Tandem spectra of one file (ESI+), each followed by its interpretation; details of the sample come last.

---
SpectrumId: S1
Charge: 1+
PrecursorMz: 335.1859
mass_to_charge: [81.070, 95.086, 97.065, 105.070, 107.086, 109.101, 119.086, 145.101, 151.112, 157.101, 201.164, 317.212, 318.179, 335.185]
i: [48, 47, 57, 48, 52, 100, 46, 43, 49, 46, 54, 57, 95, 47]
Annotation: Ion formula C19H27O5+; adduct and structure open. tR 9.6 min.

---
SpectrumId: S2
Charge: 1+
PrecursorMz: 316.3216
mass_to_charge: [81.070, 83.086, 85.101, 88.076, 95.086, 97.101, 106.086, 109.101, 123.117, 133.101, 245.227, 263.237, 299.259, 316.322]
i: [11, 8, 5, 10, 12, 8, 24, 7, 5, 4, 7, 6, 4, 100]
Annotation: Ion formula C19H42NO2+; adduct and structure open. tR 9.6 min.

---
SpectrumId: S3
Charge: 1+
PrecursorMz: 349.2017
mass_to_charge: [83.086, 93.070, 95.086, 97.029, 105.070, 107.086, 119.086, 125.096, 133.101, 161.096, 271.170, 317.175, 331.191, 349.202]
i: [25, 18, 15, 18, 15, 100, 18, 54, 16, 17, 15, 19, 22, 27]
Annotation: Ion formula C20H29O5+; adduct and structure open. tR 9.6 min.

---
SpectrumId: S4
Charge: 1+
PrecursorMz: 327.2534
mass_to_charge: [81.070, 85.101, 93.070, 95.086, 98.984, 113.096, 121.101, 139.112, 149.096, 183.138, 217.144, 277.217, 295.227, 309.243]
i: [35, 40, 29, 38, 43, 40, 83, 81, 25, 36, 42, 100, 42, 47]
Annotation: Ion C19H35O4+, likely [M+H]+ of C19H34O4; structure open. tR 9.7 min.

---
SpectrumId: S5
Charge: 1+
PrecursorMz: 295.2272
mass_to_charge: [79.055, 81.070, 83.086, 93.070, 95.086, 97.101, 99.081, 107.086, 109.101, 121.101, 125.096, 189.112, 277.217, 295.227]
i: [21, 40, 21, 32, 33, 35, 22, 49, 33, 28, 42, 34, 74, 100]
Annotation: Ion formula C18H31O3+; adduct and structure open. tR 9.7 min.

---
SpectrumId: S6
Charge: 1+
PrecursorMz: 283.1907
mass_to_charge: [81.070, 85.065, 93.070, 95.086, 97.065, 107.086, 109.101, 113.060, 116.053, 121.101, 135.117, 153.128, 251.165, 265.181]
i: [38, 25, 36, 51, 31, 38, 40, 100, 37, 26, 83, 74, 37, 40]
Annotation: Ion formula C16H27O4+; adduct and structure open. tR 9.9 min.

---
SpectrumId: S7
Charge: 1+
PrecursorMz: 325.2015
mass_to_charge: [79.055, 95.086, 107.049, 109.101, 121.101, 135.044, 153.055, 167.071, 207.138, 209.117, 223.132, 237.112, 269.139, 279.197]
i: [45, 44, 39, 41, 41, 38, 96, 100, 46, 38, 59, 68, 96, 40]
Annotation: Ion formula C18H29O5+; adduct and structure open. tR 9.9 min.

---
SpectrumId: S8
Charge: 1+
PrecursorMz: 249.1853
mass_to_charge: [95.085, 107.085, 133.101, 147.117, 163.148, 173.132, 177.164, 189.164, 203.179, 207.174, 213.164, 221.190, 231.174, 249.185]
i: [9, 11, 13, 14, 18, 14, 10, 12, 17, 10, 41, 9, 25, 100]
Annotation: Ion C16H25O2+, likely [M+H]+ of C16H24O2; structure open. tR 10.0 min.

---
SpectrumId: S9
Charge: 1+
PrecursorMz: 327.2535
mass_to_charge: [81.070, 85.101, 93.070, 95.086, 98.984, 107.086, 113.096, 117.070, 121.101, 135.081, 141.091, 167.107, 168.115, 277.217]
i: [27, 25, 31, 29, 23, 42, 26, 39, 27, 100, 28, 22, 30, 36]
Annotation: Ion C19H35O4+, likely [M+H]+ of C19H34O4; structure open. tR 10.0 min.

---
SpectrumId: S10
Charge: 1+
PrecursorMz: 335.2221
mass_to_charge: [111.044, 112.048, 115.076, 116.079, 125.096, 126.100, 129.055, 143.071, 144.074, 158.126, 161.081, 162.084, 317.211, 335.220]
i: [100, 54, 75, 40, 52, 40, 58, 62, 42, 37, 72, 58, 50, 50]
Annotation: Ion formula C20H31O4+; adduct and structure open. tR 10.0 min.

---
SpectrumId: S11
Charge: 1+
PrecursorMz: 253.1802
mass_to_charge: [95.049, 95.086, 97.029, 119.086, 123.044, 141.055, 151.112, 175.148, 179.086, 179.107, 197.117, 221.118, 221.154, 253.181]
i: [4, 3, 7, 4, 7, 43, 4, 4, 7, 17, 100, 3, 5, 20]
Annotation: Ion formula C15H25O3+; adduct and structure open. tR 10.0 min.

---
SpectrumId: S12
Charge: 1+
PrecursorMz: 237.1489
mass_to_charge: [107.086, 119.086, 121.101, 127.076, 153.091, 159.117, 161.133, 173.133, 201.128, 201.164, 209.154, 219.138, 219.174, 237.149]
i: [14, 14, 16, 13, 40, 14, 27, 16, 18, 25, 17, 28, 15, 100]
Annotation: Ion formula C14H21O3+; adduct and structure open. tR 10.0 min.

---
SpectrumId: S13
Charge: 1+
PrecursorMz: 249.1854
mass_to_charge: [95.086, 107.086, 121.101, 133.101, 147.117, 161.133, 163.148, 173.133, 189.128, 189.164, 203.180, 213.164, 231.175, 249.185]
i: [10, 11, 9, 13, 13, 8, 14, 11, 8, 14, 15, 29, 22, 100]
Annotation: Ion formula C16H25O2+; adduct and structure open. tR 10.1 min.

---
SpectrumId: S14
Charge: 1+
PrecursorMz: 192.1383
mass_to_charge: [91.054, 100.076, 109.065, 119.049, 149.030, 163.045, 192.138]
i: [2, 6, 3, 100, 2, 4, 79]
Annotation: Ion formula C12H18NO+; adduct and structure open. Likely class: Benzene and substituted derivatives. tR 10.1 min.

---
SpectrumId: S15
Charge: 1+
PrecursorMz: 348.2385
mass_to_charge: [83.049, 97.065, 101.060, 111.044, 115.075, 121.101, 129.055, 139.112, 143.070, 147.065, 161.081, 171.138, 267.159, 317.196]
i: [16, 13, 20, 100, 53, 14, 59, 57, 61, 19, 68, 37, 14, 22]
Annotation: Ion formula C17H34NO6+; adduct and structure open. tR 10.3 min.

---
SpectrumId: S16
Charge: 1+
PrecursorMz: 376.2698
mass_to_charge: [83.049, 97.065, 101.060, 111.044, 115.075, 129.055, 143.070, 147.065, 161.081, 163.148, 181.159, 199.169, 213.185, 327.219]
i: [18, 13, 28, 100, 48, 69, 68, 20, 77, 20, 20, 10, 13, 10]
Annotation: Ion C19H38NO6+, likely [M+NH4]+ of C19H34O6; structure open. Likely class: Fatty Acyls. tR 10.3 min.

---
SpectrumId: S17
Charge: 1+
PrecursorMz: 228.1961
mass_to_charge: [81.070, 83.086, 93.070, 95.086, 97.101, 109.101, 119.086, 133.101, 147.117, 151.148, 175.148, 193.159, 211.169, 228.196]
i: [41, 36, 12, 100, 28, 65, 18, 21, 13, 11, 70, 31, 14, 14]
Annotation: Ion formula C13H26NO2+; adduct and structure open. tR 10.3 min.

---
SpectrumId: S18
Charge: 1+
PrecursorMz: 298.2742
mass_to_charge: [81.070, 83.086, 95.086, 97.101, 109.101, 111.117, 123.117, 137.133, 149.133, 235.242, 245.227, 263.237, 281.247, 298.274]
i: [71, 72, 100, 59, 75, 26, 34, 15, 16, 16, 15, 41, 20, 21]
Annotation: Ion formula C18H36NO2+; adduct and structure open. tR 10.3 min.

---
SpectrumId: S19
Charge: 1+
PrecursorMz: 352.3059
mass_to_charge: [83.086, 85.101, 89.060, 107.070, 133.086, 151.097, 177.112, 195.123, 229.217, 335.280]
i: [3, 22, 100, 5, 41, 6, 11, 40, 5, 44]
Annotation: Ion C18H42NO5+, likely [M+NH4]+ of C18H38O5; structure open. Likely class: Organooxygen compounds. tR 10.5 min.
Ranked candidates for C18H38O5 [M+NH4]+: 2-[2-[2-(2-decoxyethoxy)ethoxy]ethoxy]ethanol, CCCCCCCCCCOCCOCCOCCOCCO, p=37%; 2-[2-[2-[2-(8-methylnonoxy)ethoxy]ethoxy]ethoxy]ethanol, CC(C)CCCCCCCOCCOCCOCCOCCO, p=5%; not listed, p=58%

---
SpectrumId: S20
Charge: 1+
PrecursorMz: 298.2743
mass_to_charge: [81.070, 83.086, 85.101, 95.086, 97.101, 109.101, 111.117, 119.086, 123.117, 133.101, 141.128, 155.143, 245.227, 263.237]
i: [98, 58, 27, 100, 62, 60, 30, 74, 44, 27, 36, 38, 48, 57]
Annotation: Ion formula C18H36NO2+; adduct and structure open. tR 10.6 min.

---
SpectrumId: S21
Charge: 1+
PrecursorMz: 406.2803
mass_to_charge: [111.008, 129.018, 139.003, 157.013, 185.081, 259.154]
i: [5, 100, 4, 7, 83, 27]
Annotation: Ion C20H40NO7+, likely [M+NH4]+ of C20H36O7; structure open. tR 10.6 min.
Ranked candidates for C20H36O7 [M+NH4]+: CCCCCCOC(=O)C(O)(CC(=O)OCCCC)CC(=O)OCCCC, p=28%; CCCCCCOC(=O)CC(O)(CC(=O)OCCCC)C(=O)OCCCC (in silico), p=15%; tributyl 2-ethoxypropane-1,2,3-tricarboxylate, CCCCOC(=O)CC(CC(=O)OCCCC)(OCC)C(=O)OCCCC, p=4%; not listed, p=53%

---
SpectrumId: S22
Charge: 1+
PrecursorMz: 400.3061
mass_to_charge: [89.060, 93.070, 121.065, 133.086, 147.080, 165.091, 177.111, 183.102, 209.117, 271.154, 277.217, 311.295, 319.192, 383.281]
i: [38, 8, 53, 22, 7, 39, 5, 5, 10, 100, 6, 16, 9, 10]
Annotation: Ion formula C22H42NO5+; adduct and structure open. tR 10.6 min.

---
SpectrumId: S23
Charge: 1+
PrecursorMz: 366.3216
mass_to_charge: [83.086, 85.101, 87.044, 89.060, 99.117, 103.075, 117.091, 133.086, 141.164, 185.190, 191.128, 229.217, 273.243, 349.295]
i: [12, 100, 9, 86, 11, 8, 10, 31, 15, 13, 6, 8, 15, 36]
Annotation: Ion C19H44NO5+, likely [M+NH4]+ of C19H40O5; structure open. tR 10.6 min.

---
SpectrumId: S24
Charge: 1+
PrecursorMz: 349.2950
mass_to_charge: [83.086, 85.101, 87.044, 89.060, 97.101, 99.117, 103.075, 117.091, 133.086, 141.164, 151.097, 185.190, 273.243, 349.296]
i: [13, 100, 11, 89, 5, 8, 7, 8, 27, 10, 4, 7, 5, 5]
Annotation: Ion formula C19H41O5+; adduct and structure open. tR 10.7 min.

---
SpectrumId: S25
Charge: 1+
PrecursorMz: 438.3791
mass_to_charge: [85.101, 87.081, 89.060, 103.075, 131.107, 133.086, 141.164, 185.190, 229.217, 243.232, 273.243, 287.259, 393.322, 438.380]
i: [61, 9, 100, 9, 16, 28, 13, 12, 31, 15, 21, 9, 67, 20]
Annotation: Ion C23H52NO6+, likely [M+NH4]+ of C23H48O6; structure open. Likely class: Organooxygen compounds. tR 10.7 min.

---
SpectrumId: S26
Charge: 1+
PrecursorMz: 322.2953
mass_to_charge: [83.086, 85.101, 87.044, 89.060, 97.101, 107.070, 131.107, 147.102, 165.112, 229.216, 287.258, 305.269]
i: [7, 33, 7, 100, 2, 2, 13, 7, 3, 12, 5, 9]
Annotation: Ion C17H40NO4+, likely [M+NH4]+ of C17H36O4; structure open. tR 10.7 min.
Ranked candidates for C17H36O4 [M+NH4]+: CCCCCCCCCCOCCOCCOCC(C)O (in silico), p=16%; not listed, p=84%

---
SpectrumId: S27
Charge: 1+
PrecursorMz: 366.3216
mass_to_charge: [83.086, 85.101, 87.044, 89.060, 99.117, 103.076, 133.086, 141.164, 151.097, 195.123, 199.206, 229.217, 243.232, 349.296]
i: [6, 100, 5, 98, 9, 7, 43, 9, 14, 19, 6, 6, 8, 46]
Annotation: Ion C19H44NO5+, likely [M+NH4]+ of C19H40O5; structure open. Likely class: Organooxygen compounds. tR 10.7 min.

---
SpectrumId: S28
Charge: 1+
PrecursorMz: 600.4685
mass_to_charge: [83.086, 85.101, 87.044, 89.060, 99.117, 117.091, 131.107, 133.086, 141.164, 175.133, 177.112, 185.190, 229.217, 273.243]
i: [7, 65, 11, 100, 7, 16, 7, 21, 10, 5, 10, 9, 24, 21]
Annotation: Ion C30H66NO10+, likely [M+NH4]+ of C30H62O10; structure open. tR 10.8 min.
Ranked candidates for C30H62O10 [M+NH4]+: CCCCCCCCCCOCC(C)OCC(C)OCCOCCOCCOCCOCCOCCOCCO, p=51%; Polidocanol, CCCCCCCCCCCCOCCOCCOCCOCCOCCOCCOCCOCCOCCO, p=3%; not listed, p=46%

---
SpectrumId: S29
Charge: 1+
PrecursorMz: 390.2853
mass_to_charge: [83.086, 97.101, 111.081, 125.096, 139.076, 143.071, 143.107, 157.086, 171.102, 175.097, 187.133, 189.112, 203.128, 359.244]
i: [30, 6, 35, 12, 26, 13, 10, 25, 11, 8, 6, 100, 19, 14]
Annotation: Ion formula C20H40NO6+; adduct and structure open. tR 10.8 min.

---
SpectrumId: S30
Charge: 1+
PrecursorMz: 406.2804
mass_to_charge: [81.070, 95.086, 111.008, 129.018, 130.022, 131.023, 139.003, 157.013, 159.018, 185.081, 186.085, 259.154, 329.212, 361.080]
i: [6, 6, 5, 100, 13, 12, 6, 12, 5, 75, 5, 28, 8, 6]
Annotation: Ion C20H40NO7+, likely [M+NH4]+ of C20H36O7; structure open. tR 10.8 min.
Ranked candidates for C20H36O7 [M+NH4]+: CCCCCCOC(=O)C(O)(CC(=O)OCCCC)CC(=O)OCCCC, p=28%; CCCCCCOC(=O)CC(O)(CC(=O)OCCCC)C(=O)OCCCC (in silico), p=15%; tributyl 2-ethoxypropane-1,2,3-tricarboxylate, CCCCOC(=O)CC(CC(=O)OCCCC)(OCC)C(=O)OCCCC, p=4%; not listed, p=53%

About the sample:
Source given for the study: environmental samples
MS platform: Q Exactive
Study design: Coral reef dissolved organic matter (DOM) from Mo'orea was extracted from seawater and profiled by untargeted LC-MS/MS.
Setting: coral reef, Mo'orea
Material: seawater DOM (PPL extract)
Method: Q Exactive LC-MS/MS, PPL extract
Data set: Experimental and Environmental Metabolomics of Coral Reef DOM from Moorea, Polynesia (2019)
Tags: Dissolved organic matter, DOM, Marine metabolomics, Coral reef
